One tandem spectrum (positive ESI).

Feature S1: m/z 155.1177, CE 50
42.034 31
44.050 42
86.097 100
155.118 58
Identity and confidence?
C8H15N2O+; most likely C8H14N2O as [M+H]+. No structure assigned. (p = 0.91). tR 1092 s.
Peak assignments: 42.034 = C2H4N+ (C6H11NO lost) | 44.050 = C2H6N+ (C6H9NO lost) | 86.097 = C5H12N+ (C3H3NO lost) | 155.118 = precursor

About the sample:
Organism: Escherichia coli
Instrument: Thermo Orbitrap Exploris 240
Time: 4 h
Dose: 4x MIC
Strain: clinical isolate
Material: culture supernatant
Study: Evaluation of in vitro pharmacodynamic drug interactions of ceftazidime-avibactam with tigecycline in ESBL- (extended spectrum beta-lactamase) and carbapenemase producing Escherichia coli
